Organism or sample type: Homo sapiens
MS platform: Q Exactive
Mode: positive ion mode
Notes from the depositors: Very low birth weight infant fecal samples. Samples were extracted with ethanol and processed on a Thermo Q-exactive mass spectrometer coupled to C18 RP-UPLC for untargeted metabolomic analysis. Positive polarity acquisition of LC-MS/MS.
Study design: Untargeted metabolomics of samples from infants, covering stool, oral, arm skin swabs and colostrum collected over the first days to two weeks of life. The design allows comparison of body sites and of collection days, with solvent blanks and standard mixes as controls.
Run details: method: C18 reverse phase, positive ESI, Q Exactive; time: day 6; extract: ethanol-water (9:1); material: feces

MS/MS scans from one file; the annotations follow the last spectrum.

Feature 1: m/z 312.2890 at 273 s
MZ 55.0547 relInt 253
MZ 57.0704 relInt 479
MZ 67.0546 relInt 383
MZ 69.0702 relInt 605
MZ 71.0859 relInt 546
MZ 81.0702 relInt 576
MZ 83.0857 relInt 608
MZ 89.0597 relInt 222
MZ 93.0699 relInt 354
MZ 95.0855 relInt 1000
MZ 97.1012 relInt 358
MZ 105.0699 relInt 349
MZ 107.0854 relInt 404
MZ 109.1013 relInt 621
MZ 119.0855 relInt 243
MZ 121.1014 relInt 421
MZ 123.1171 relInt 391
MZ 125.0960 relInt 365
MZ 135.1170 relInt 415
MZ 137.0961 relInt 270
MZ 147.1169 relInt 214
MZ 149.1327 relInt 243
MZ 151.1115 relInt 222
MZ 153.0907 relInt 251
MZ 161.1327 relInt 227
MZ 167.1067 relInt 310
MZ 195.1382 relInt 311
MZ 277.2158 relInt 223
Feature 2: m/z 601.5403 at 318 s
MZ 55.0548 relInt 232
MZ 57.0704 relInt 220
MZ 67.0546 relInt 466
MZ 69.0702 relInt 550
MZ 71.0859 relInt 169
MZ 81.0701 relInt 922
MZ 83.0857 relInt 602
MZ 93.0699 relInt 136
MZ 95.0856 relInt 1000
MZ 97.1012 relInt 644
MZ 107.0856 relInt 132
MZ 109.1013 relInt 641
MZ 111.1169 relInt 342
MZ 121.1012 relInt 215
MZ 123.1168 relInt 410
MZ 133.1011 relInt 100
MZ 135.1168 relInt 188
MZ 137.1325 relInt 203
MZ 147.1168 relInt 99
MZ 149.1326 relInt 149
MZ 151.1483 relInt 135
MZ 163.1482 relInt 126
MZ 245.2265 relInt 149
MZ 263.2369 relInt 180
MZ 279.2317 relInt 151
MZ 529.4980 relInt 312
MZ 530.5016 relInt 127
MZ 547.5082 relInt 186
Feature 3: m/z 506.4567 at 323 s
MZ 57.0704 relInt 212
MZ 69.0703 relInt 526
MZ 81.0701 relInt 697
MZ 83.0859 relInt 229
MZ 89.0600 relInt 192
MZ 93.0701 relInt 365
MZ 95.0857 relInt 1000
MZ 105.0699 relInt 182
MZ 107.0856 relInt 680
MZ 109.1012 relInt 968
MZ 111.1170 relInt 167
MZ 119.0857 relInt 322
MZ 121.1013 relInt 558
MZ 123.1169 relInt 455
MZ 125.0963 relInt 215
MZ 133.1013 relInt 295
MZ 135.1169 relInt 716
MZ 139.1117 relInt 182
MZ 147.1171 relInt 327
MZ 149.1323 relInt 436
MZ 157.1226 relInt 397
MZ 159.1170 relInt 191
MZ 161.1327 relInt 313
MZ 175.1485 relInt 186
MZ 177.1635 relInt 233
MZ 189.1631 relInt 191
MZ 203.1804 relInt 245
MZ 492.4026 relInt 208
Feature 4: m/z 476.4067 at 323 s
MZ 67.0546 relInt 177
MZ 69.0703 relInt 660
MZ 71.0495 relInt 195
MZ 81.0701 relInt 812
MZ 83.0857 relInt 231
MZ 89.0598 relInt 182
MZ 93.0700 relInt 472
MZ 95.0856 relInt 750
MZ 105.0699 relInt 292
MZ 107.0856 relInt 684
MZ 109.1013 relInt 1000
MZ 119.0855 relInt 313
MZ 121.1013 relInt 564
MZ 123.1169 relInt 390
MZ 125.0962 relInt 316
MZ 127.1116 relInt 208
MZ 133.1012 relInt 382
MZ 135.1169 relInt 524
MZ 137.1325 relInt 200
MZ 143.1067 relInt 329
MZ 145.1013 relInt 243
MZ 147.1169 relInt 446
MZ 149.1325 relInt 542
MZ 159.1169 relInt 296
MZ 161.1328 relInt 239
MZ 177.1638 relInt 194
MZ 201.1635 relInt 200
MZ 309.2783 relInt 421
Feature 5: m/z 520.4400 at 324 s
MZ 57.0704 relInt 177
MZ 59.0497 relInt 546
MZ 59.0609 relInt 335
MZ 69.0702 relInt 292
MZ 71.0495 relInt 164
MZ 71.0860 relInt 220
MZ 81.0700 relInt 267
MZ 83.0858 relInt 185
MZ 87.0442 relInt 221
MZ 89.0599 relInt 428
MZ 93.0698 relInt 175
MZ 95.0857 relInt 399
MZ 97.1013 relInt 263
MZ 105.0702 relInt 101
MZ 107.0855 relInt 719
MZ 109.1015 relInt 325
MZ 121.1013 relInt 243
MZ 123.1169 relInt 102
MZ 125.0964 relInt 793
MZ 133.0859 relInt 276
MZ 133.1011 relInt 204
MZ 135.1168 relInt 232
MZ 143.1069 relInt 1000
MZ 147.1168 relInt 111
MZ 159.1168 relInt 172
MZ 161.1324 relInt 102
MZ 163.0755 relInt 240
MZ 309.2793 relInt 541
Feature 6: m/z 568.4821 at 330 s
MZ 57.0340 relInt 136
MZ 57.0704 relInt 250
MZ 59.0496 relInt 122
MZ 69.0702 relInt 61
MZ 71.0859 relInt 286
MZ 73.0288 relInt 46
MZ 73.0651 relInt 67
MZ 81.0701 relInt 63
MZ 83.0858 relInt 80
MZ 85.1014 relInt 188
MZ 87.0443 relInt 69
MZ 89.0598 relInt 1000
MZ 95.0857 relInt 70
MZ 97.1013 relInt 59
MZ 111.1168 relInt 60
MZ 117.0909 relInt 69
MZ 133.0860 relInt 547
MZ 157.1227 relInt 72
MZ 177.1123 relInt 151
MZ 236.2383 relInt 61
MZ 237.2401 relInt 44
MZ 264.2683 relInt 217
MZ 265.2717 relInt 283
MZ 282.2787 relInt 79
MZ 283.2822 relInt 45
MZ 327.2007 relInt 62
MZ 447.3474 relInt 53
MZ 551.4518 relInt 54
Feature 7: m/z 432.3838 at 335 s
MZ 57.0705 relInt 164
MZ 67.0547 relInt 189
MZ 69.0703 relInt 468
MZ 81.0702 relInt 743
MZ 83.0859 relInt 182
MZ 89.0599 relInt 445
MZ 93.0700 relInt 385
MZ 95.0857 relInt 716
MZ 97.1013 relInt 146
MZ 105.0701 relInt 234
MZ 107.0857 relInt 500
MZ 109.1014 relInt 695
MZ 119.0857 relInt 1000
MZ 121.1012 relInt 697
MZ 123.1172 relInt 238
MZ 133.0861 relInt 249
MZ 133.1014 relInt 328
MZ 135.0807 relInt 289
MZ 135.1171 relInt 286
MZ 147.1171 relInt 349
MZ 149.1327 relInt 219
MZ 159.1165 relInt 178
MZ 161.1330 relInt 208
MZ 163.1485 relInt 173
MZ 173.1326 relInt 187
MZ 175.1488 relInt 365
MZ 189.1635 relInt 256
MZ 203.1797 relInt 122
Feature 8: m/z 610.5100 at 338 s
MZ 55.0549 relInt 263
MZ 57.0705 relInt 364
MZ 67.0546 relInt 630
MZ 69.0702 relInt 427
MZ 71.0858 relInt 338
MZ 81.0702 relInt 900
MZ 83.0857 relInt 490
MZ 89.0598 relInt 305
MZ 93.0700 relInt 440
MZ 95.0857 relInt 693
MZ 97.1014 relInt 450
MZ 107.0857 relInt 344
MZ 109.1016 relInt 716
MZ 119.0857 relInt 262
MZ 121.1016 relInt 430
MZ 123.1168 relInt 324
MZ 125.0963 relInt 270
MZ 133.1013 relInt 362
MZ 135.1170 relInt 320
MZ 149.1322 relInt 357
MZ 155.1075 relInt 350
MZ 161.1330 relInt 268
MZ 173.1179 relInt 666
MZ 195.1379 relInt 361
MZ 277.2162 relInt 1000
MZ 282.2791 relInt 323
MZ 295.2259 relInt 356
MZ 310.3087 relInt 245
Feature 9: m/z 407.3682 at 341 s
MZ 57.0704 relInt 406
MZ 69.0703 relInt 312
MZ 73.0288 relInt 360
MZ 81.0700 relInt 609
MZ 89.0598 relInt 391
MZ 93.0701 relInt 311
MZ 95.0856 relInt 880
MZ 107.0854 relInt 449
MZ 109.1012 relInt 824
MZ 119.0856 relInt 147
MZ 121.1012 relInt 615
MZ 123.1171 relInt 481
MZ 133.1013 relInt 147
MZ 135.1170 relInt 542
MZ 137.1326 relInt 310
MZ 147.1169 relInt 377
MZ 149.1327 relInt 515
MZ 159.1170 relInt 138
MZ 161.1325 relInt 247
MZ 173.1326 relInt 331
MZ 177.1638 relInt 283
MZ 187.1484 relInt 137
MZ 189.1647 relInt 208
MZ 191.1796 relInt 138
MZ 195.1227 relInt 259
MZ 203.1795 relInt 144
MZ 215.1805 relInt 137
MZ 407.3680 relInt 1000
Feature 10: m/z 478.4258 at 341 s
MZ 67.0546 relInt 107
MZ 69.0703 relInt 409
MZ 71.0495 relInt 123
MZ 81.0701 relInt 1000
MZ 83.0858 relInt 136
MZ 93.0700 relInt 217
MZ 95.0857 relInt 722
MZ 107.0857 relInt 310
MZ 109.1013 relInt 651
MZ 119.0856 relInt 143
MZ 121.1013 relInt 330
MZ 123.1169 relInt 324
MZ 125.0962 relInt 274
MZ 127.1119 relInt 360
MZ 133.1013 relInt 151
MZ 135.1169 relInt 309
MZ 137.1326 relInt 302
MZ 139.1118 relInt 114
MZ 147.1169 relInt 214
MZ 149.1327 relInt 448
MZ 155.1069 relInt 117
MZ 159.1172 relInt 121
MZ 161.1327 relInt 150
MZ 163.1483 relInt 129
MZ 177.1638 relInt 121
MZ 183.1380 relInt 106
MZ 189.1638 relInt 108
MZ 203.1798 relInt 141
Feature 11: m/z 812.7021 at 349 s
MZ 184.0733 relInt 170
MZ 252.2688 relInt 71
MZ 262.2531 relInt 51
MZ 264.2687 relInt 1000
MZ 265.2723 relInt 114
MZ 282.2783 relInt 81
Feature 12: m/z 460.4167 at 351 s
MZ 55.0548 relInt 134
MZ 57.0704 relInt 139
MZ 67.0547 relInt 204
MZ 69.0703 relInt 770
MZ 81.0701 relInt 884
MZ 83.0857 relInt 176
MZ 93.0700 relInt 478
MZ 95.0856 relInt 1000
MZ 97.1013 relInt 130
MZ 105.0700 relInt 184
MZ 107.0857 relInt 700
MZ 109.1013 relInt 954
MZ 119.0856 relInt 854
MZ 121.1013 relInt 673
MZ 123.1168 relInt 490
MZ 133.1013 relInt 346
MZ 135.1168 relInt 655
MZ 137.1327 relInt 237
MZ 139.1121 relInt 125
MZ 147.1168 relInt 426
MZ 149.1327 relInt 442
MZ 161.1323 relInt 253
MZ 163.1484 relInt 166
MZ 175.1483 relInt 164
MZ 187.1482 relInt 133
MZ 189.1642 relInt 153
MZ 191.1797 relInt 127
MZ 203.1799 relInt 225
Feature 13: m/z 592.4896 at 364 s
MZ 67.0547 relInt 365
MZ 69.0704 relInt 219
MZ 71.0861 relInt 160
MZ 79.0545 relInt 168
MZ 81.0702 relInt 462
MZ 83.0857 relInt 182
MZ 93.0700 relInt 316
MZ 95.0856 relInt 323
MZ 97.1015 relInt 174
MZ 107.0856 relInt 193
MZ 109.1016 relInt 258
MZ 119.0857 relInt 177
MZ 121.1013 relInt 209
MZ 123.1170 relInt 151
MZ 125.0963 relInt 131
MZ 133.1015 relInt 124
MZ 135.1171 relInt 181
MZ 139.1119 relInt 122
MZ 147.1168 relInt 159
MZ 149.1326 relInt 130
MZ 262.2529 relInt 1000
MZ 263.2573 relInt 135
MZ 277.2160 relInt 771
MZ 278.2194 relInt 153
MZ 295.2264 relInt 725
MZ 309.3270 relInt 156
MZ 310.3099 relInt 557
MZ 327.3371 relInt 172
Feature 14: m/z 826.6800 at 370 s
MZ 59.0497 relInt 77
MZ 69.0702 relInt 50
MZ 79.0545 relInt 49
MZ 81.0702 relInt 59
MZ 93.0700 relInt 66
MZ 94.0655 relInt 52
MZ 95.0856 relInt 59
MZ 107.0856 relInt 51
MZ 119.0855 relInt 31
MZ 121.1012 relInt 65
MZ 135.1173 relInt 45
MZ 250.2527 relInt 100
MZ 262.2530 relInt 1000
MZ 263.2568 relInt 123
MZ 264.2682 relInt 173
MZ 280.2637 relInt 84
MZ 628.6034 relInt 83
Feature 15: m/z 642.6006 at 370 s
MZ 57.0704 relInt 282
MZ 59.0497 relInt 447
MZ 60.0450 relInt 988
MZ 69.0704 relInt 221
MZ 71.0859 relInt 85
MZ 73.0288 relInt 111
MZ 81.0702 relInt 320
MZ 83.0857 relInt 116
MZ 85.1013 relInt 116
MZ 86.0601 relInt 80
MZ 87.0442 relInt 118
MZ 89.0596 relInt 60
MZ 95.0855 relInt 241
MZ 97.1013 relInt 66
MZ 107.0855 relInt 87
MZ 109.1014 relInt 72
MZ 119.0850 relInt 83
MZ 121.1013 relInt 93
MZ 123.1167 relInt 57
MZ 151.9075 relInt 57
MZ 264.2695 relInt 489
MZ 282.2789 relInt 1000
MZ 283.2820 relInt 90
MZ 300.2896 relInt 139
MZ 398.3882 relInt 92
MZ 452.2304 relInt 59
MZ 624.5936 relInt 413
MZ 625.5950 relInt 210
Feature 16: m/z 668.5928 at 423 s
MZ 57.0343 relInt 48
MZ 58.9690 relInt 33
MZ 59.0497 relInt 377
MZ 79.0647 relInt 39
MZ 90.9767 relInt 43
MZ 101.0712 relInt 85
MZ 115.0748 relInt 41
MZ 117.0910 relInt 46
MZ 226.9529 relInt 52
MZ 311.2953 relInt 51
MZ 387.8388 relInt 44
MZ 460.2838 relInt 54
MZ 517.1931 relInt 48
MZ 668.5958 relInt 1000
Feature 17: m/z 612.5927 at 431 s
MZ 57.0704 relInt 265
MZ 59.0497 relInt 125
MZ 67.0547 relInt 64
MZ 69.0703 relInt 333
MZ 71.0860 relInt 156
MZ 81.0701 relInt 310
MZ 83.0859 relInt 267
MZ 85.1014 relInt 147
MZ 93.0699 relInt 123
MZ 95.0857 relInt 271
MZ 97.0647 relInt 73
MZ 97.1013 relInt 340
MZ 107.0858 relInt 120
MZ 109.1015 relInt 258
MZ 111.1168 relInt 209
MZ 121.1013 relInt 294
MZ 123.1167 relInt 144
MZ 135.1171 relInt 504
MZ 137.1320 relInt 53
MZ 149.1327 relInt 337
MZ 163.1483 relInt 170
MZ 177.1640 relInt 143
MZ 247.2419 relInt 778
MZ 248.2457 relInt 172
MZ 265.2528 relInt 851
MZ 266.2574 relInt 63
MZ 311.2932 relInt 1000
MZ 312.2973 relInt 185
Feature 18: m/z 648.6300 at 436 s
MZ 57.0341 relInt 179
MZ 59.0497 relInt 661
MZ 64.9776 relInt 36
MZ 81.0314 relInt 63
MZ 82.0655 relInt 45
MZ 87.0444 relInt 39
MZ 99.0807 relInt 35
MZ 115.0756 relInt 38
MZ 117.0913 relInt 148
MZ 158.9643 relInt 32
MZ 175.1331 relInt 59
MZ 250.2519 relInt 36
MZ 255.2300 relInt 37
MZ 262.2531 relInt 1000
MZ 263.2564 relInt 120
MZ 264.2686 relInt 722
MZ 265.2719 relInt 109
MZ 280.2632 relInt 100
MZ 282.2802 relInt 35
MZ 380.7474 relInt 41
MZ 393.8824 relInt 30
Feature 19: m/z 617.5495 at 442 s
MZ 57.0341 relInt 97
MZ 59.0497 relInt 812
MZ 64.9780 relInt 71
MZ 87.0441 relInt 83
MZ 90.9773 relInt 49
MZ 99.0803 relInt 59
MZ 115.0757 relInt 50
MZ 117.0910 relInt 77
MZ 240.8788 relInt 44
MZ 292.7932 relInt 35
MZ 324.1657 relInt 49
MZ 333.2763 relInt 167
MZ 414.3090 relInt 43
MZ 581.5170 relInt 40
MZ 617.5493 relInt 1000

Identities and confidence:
1 (312.2890): Composition C19H38NO2+; not identified further. Confidence 1.00.
Assigned peaks: 55.0547 C4H7+; 57.0704 C4H9+; 67.0546 C5H7+; 69.0702 C5H9+; 71.0859 C5H11+; 81.0702 C6H9+; 83.0857 C6H11+; 93.0699 C7H9+; 95.0855 C7H11+; 97.1012 C7H13+; 105.0699 C8H9+; 107.0854 C8H11+; 109.1013 C8H13+; 119.0855 C9H11+; 121.1014 C9H13+; 123.1171 C9H15+; 125.0960 C8H13O+; 135.1170 C10H15+; 137.0961 C9H13O+; 147.1169 C11H15+; 149.1327 C11H17+; 151.1115 C10H15O+; 153.0907 C9H13O2+; 161.1327 C12H17+; 167.1067 C10H15O2+
2 (601.5403): C36H73O6+; most likely C36H72O6 as [M+H]+. No structure assigned. Confidence 0.98.
Assigned peaks: 55.0548 C4H7+; 57.0704 C4H9+; 67.0546 C5H7+; 69.0702 C5H9+; 71.0859 C5H11+; 81.0701 C6H9+; 83.0857 C6H11+; 93.0699 C7H9+; 95.0856 C7H11+; 97.1012 C7H13+; 107.0856 C8H11+; 109.1013 C8H13+; 111.1169 C8H15+; 121.1012 C9H13+; 123.1168 C9H15+; 133.1011 C10H13+; 135.1168 C10H15+; 137.1325 C10H17+; 147.1168 C11H15+; 149.1326 C11H17+; 151.1483 C11H19+; 163.1482 C12H19+; 245.2265 C18H29+; 263.2369 C18H31O+; 279.2317 C18H31O2+; 529.4980 C36H65O2+; 547.5082 C36H67O3+
3 (506.4567): C32H60NO3+; most likely C32H56O3 as [M+NH4]+. No structure assigned.
Assigned peaks: 57.0704 C4H9+; 69.0703 C5H9+; 81.0701 C6H9+; 83.0859 C6H11+; 93.0701 C7H9+; 95.0857 C7H11+; 105.0699 C8H9+; 107.0856 C8H11+; 109.1012 C8H13+; 111.1170 C8H15+; 119.0857 C9H11+; 121.1013 C9H13+; 123.1169 C9H15+; 125.0963 C8H13O+; 133.1013 C10H13+; 135.1169 C10H15+; 139.1117 C9H15O+; 147.1171 C11H15+; 149.1323 C11H17+; 157.1226 C9H17O2+; 159.1170 C12H15+; 161.1327 C12H17+; 175.1485 C13H19+; 177.1635 C13H21+; 189.1631 C14H21+; 203.1804 C15H23+
4 (476.4067): C30H54NO3+; most likely C30H50O3 as [M+NH4]+. No structure assigned. Class: Prenol lipids.
Assigned peaks: 67.0546 C5H7+; 69.0703 C5H9+; 71.0495 C4H7O+; 81.0701 C6H9+; 83.0857 C6H11+; 93.0700 C7H9+; 95.0856 C7H11+; 105.0699 C8H9+; 107.0856 C8H11+; 109.1013 C8H13+; 119.0855 C9H11+; 121.1013 C9H13+; 123.1169 C9H15+; 125.0962 C8H13O+; 127.1116 C8H15O+; 133.1012 C10H13+; 135.1169 C10H15+; 137.1325 C10H17+; 143.1067 C8H15O2+; 145.1013 C11H13+; 147.1169 C11H15+; 149.1325 C11H17+; 159.1169 C12H15+; 161.1328 C12H17+; 177.1638 C13H21+; 201.1635 C15H21+; 309.2783 C20H37O2+
5 (520.4400): C32H58NO4+; most likely C32H54O4 as [M+NH4]+. No structure assigned. Confidence 0.91.
Assigned peaks: 57.0704 C4H9+; 59.0497 C3H7O+; 69.0702 C5H9+; 71.0495 C4H7O+; 71.0860 C5H11+; 81.0700 C6H9+; 83.0858 C6H11+; 87.0442 C4H7O2+; 93.0698 C7H9+; 95.0857 C7H11+; 97.1013 C7H13+; 105.0702 C8H9+; 107.0855 C8H11+; 109.1015 C8H13+; 121.1013 C9H13+; 123.1169 C9H15+; 125.0964 C8H13O+; 133.1011 C10H13+; 135.1168 C10H15+; 143.1069 C8H15O2+; 147.1168 C11H15+; 159.1168 C12H15+; 161.1324 C12H17+; 163.0755 C10H11O2+; 309.2793 C20H37O2+
6 (568.4821): Composition C30H66NO8+; not identified further.
Assigned peaks: 57.0340 C3H5O+; 57.0704 C4H9+; 59.0496 C3H7O+; 69.0702 C5H9+; 71.0859 C5H11+; 73.0288 C3H5O2+; 73.0651 C4H9O+; 81.0701 C6H9+; 83.0858 C6H11+; 85.1014 C6H13+; 87.0443 C4H7O2+; 95.0857 C7H11+; 97.1013 C7H13+; 111.1168 C8H15+; 117.0909 C6H13O2+; 157.1227 C9H17O2+; 236.2383 C16H30N+; 264.2683 C18H34N+; 282.2787 C18H36NO+; 327.2007 C14H31O8+; 551.4518 C30H63O8+
7 (432.3838): Composition C28H50NO2+; not identified further. Confidence 0.93.
Assigned peaks: 57.0705 C4H9+; 67.0547 C5H7+; 69.0703 C5H9+; 81.0702 C6H9+; 83.0859 C6H11+; 93.0700 C7H9+; 95.0857 C7H11+; 97.1013 C7H13+; 105.0701 C8H9+; 107.0857 C8H11+; 109.1014 C8H13+; 119.0857 C9H11+; 121.1012 C9H13+; 123.1172 C9H15+; 133.1014 C10H13+; 135.0807 C9H11O+; 135.1171 C10H15+; 147.1171 C11H15+; 149.1327 C11H17+; 159.1165 C12H15+; 161.1330 C12H17+; 163.1485 C12H19+; 173.1326 C13H17+; 175.1488 C13H19+; 189.1635 C14H21+; 203.1797 C15H23+
8 (610.5100): Composition C36H68NO6+; not identified further.
Assigned peaks: 55.0549 C4H7+; 57.0705 C4H9+; 67.0546 C5H7+; 69.0702 C5H9+; 71.0858 C5H11+; 81.0702 C6H9+; 83.0857 C6H11+; 93.0700 C7H9+; 95.0857 C7H11+; 97.1014 C7H13+; 107.0857 C8H11+; 109.1016 C8H13+; 119.0857 C9H11+; 121.1016 C9H13+; 123.1168 C9H15+; 125.0963 C8H13O+; 133.1013 C10H13+; 135.1170 C10H15+; 149.1322 C11H17+; 155.1075 C9H15O2+; 161.1330 C12H17+; 173.1179 C9H17O3+; 195.1379 C12H19O2+; 277.2162 C18H29O2+; 282.2791 C18H36NO+; 295.2259 C18H31O3+; 310.3087 C20H40NO+
9 (407.3682): Composition C30H47+; not identified further.
Assigned peaks: 57.0704 C4H9+; 69.0703 C5H9+; 81.0700 C6H9+; 93.0701 C7H9+; 95.0856 C7H11+; 107.0854 C8H11+; 109.1012 C8H13+; 119.0856 C9H11+; 121.1012 C9H13+; 123.1171 C9H15+; 133.1013 C10H13+; 135.1170 C10H15+; 137.1326 C10H17+; 147.1169 C11H15+; 149.1327 C11H17+; 159.1170 C12H15+; 161.1325 C12H17+; 173.1326 C13H17+; 177.1638 C13H21+; 187.1484 C14H19+; 189.1647 C14H21+; 191.1796 C14H23+; 203.1795 C15H23+; 215.1805 C16H23+; 407.3680 C30H47+ precursor
10 (478.4258): C30H56NO3+; most likely C30H52O3 as [M+NH4]+. No structure assigned. Class: Prenol lipids.
Assigned peaks: 67.0546 C5H7+; 69.0703 C5H9+; 71.0495 C4H7O+; 81.0701 C6H9+; 83.0858 C6H11+; 93.0700 C7H9+; 95.0857 C7H11+; 107.0857 C8H11+; 109.1013 C8H13+; 119.0856 C9H11+; 121.1013 C9H13+; 123.1169 C9H15+; 125.0962 C8H13O+; 127.1119 C8H15O+; 133.1013 C10H13+; 135.1169 C10H15+; 137.1326 C10H17+; 139.1118 C9H15O+; 147.1169 C11H15+; 149.1327 C11H17+; 155.1069 C9H15O2+; 159.1172 C12H15+; 161.1327 C12H17+; 163.1483 C12H19+; 177.1638 C13H21+; 183.1380 C11H19O2+; 189.1638 C14H21+; 203.1798 C15H23+
Possible structures for C30H52O3 [M+NH4]+ (probability): Protopanaxadiol, CC(C)=CCCC(C)(O)C1CCC2(C)C1C(O)CC1C3(C)CCC(O)C(C)(C)C3CCC12C 0.17; Cycloartane-3,24,25-triol, CC(CCC(O)C(C)(C)O)C1CCC2(C)C3CCC4C(C)(C)C(O)CCC45CC35CCC12C 0.06; CC(=CCCC=C(C)CCC1C2(C)CCC(O2)C1(C)C)CCC=C(C)CCC(O)C(C)(C)O 0.04; Panaxadiol, CC1(C)CCCC(C)(C2CCC3(C)C2C(O)CC2C4(C)CCC(O)C(C)(C)C4CCC23C)O1 0.04; none of these 0.69
11 (812.7021): Lipid: HexCer 18:1;O2/24:0 (C48H93NO8, [M+H]+). Double-bond positions are not determined.
Assigned peaks: 252.2688 C17H34N+; 262.2531 C18H32N+; 264.2687 C18H34N+; 282.2783 C18H36NO+
12 (460.4167): C30H54NO2+; most likely C30H50O2 as [M+NH4]+. No structure assigned. Class: Prenol lipids. Confidence 0.95.
Assigned peaks: 55.0548 C4H7+; 57.0704 C4H9+; 67.0547 C5H7+; 69.0703 C5H9+; 81.0701 C6H9+; 83.0857 C6H11+; 93.0700 C7H9+; 95.0856 C7H11+; 97.1013 C7H13+; 105.0700 C8H9+; 107.0857 C8H11+; 109.1013 C8H13+; 119.0856 C9H11+; 121.1013 C9H13+; 123.1168 C9H15+; 133.1013 C10H13+; 135.1168 C10H15+; 137.1327 C10H17+; 139.1121 C9H15O+; 147.1168 C11H15+; 149.1327 C11H17+; 161.1323 C12H17+; 163.1484 C12H19+; 175.1483 C13H19+; 187.1482 C14H19+; 189.1642 C14H21+; 191.1797 C14H23+; 203.1799 C15H23+
Possible structures for C30H50O2 [M+NH4]+ (probability): diepoxysqualene, CC(=CCCC=C(C)CCC=C(C)CCC1OC1(C)C)CCC=C(C)CCC1OC1(C)C 0.20; CC(=CCCC=C(C)CCC1OC1(C)C)CCC=C(C)CCC=C(C)CCC1OC1(C)C 0.03; none of these 0.77
13 (592.4896): Composition C36H66NO5+; not identified further.
Assigned peaks: 67.0547 C5H7+; 69.0704 C5H9+; 71.0861 C5H11+; 79.0545 C6H7+; 81.0702 C6H9+; 83.0857 C6H11+; 93.0700 C7H9+; 95.0856 C7H11+; 97.1015 C7H13+; 107.0856 C8H11+; 109.1016 C8H13+; 119.0857 C9H11+; 121.1013 C9H13+; 123.1170 C9H15+; 125.0963 C8H13O+; 133.1015 C10H13+; 135.1171 C10H15+; 139.1119 C9H15O+; 147.1168 C11H15+; 149.1326 C11H17+; 262.2529 C18H32N+; 277.2160 C18H29O2+; 295.2264 C18H31O3+; 310.3099 C20H40NO+
14 (826.6800): C48H92NO9+; most likely C48H91NO9 as [M+H]+. No structure assigned. Class: Sphingolipids. Confidence 0.96.
Assigned peaks: 59.0497 C3H7O+; 69.0702 C5H9+; 79.0545 C6H7+; 81.0702 C6H9+; 93.0700 C7H9+; 94.0655 C6H8N+; 95.0856 C7H11+; 107.0856 C8H11+; 121.1012 C9H13+; 135.1173 C10H15+; 250.2527 C17H32N+; 262.2530 C18H32N+; 264.2682 C18H34N+; 280.2637 C18H34NO+; 628.6034 C42H78NO2+
15 (642.6006): Composition C39H80NO5+; not identified further. Class: Sphingolipids. Confidence 0.99.
Assigned peaks: 57.0704 C4H9+; 59.0497 C3H7O+; 60.0450 C2H6NO+; 69.0704 C5H9+; 71.0859 C5H11+; 73.0288 C3H5O2+; 81.0702 C6H9+; 83.0857 C6H11+; 85.1013 C6H13+; 86.0601 C4H8NO+; 87.0442 C4H7O2+; 95.0855 C7H11+; 97.1013 C7H13+; 107.0855 C8H11+; 109.1014 C8H13+; 119.0850 C9H11+; 121.1013 C9H13+; 123.1167 C9H15+; 264.2695 C18H34N+; 282.2789 C18H36NO+; 300.2896 C18H38NO2+; 624.5936 C39H78NO4+
16 (668.5928): [M+Na]+ of Cer 42:3;O2, C42H79NO3. This ion alone may not settle the call. Confidence 0.90.
Assigned peaks: 57.0343 C3H5O+; 59.0497 C3H7O+; 115.0748 C6H11O2+; 117.0910 C6H13O2+; 311.2953 C20H39O2+; 668.5958 C42H79NNaO3+ precursor
17 (612.5927): C38H78NO4+; most likely C38H74O4 as [M+NH4]+. No structure assigned.
Assigned peaks: 57.0704 C4H9+; 59.0497 C3H7O+; 67.0547 C5H7+; 69.0703 C5H9+; 71.0860 C5H11+; 81.0701 C6H9+; 83.0859 C6H11+; 85.1014 C6H13+; 93.0699 C7H9+; 95.0857 C7H11+; 97.0647 C6H9O+; 97.1013 C7H13+; 107.0858 C8H11+; 109.1015 C8H13+; 111.1168 C8H15+; 121.1013 C9H13+; 123.1167 C9H15+; 135.1171 C10H15+; 137.1320 C10H17+; 149.1327 C11H17+; 163.1483 C12H19+; 177.1640 C13H21+; 247.2419 C18H31+; 265.2528 C18H33O+; 311.2932 C20H39O2+
18 (648.6300): Cer 42:2;O2, C42H81NO3, [M+H]+; ceramide by its class-specific fragments. Sum composition; the individual chains are not resolved.
Assigned peaks: 57.0341 C3H5O+; 59.0497 C3H7O+; 82.0655 C5H8N+; 117.0913 C6H13O2+; 175.1331 C9H19O3+; 262.2531 C18H32N+; 264.2686 C18H34N+; 280.2632 C18H34NO+
19 (617.5495): C38H74NaO4+; most likely C38H74O4 as [M+Na]+. No structure assigned. This ion alone may not settle the call.
Assigned peaks: 57.0341 C3H5O+; 59.0497 C3H7O+; 87.0441 C4H7O2+; 99.0803 C6H11O+; 115.0757 C6H11O2+; 117.0910 C6H13O2+; 333.2763 C20H38NaO2+; 617.5493 C38H74NaO4+ precursor
